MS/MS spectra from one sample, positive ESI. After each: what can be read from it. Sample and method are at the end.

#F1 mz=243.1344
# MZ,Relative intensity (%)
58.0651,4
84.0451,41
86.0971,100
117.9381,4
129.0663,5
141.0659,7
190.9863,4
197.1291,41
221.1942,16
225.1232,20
Ion C11H19N2O4+, likely [M+H]+ of C11H18N2O4; structure open. Likely class: Carboxylic acids and derivatives. Observed at 228 s.
Peaks: 58.0651 C3H8N+ (loss of C8H11NO4) | 84.0451 C4H6NO+ (loss of C7H13NO3) | 86.0971 C5H12N+ (loss of C6H7NO4) | 129.0663 C5H9N2O2+ (loss of C6H10O2) | 141.0659 C6H9N2O2+ (loss of C5H10O2) | 197.1291 C10H17N2O2+ (loss of CH2O2)
Possible structures for C11H18N2O4 [M+H]+ (probability): 7% 3-(5-butan-2-yl-3,6-dioxopiperazin-2-yl)propanoic acid, CCC(C)C1NC(=O)C(CCC(=O)O)NC1=O | 6% PyroglutamylIsoleucine, CCC(C)C(NC(=O)C1CCC(=O)N1)C(=O)O | 5% Pyroglutamylleucine, CC(C)CC(NC(=O)C1CCC(=O)N1)C(=O)O | 82% other

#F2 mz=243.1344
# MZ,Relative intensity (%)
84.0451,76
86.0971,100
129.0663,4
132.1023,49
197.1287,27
Composition C11H19N2O4+; not identified further. Likely class: Carboxylic acids and derivatives. Observed at 257 s.
Peaks: 84.0451 C4H6NO+ (loss of C7H13NO3) | 86.0971 C5H12N+ (loss of C6H7NO4) | 129.0663 C5H9N2O2+ (loss of C6H10O2) | 132.1023 C6H14NO2+ (loss of C5H5NO2) | 197.1287 C10H17N2O2+ (loss of CH2O2)

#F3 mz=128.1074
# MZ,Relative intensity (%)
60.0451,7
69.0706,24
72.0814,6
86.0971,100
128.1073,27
Composition C7H14NO+; not identified further. Observed at 260 s.
Peaks: 60.0451 C2H6NO+ (loss of C5H8) | 69.0706 C5H9+ (loss of C2H5NO) | 72.0814 C4H10N+ (loss of C3H4O) | 86.0971 C5H12N+ (loss of C2H2O) | 128.1073 precursor
Possible structures for C7H13NO [M+H]+ (probability): 16% N-pent-4-enylacetamide, C=CCCCNC(C)=O | 3% N-[(E)-pent-2-en-2-yl]acetamide, CCC=C(C)NC(C)=O | 81% other

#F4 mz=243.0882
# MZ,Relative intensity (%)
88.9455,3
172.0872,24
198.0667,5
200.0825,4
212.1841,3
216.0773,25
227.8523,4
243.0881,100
C12H10N4O2, seen as [M+H]+; assigned to lumichrome, Cc1cc2nc3[nH]c(=O)[nH]c(=O)c3nc2cc1C. Likely class: Pteridines and derivatives. Observed at 370 s.
Peaks: 172.0872 C10H10N3+ (loss of C2HNO2) | 198.0667 C11H8N3O+ (loss of CH3NO) | 200.0825 C11H10N3O+ (loss of HNCO) | 216.0773 C11H10N3O2+ (loss of HCN) | 243.0881 precursor
Possible structures for C12H10N4O2 [M+H]+ (probability): 93% lumichrome, Cc1cc2nc3[nH]c(=O)[nH]c(=O)c3nc2cc1C | 7% other

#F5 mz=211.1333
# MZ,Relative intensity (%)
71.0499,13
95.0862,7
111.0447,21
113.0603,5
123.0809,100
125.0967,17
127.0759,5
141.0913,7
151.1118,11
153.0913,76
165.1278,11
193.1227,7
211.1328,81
Composition C12H19O3+; not identified further. Observed at 475 s.
Peaks: 71.0499 C4H7O+ (loss of C8H12O2) | 95.0862 C7H11+ (loss of C5H8O3) | 111.0447 C6H7O2+ (loss of C6H12O) | 113.0603 C6H9O2+ (loss of C6H10O) | 123.0809 C8H11O+ (loss of C4H8O2) | 125.0967 C8H13O+ (loss of C4H6O2) | 127.0759 C7H11O2+ (loss of C5H8O) | 141.0913 C8H13O2+ (loss of C4H6O) | 151.1118 C10H15O+ (loss of C2H4O2) | 153.0913 C9H13O2+ (loss of C3H6O) | 165.1278 C11H17O+ (loss of CH2O2) | 193.1227 C12H17O2+ (loss of H2O) | 211.1328 precursor

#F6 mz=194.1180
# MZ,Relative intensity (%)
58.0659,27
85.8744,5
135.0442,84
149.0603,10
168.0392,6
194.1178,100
Ion C11H16NO2+, likely [M+H]+ of C11H15NO2; structure open. Observed at 602 s.
Peaks: 58.0659 C3H8N+ (loss of C8H8O2) | 135.0442 C8H7O2+ (loss of C3H9N) | 149.0603 C9H9O2+ (loss of C2H7N) | 194.1178 precursor
Possible structures for C11H15NO2 [M+H]+ (probability): 11% 1,3-Benzodioxolylbutanamine, CCC(N)Cc1ccc2c(c1)OCO2 | 89% other

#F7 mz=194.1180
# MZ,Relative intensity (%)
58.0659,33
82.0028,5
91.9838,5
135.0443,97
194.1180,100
Ion C11H16NO2+, likely [M+H]+ of C11H15NO2; structure open. Observed at 657 s.
Peaks: 58.0659 C3H8N+ (loss of C8H8O2) | 135.0443 C8H7O2+ (loss of C3H9N) | 194.1180 precursor
Possible structures for C11H15NO2 [M+H]+ (probability): 12% 1,3-Benzodioxolylbutanamine, CCC(N)Cc1ccc2c(c1)OCO2 | 3% 3-[[ethyl(methyl)amino]methyl]benzoic acid, CCN(C)Cc1cccc(C(=O)O)c1 | 85% other

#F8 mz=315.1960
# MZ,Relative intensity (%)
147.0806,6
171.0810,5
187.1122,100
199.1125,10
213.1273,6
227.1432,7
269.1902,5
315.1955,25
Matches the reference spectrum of 1,4a-dimethyl-9-oxo-7-propan-2-yl-3,4,10,10a-tetrahydro-2H-phenanthrene-1-carboxylic acid. Formula C20H26O3, ion [M+H]+, structure CC(C)c1ccc2c(c1)C(=O)CC1C(C)(C(=O)O)CCCC21C. Belongs to Lipids and lipid-like molecules > Prenol lipids. Observed at 688 s.
Peaks: 147.0806 C10H11O+ (loss of C10H16O2) | 171.0810 C12H11O+ (loss of C8H16O2) | 187.1122 C13H15O+ (loss of C7H12O2) | 199.1125 C14H15O+ (loss of C6H12O2) | 213.1273 C15H17O+ (loss of C5H10O2) | 227.1432 C16H19O+ (loss of C4H8O2) | 269.1902 C19H25O+ (loss of CH2O2) | 315.1955 precursor

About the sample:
Organism or sample type: Escherichia coli
MS platform: Q Exactive HF
Preparation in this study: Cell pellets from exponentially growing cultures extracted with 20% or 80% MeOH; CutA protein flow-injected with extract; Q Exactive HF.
This injection: extract: 20% methanol; genotype: wild type; treatment: CutA protein flow injection
Study: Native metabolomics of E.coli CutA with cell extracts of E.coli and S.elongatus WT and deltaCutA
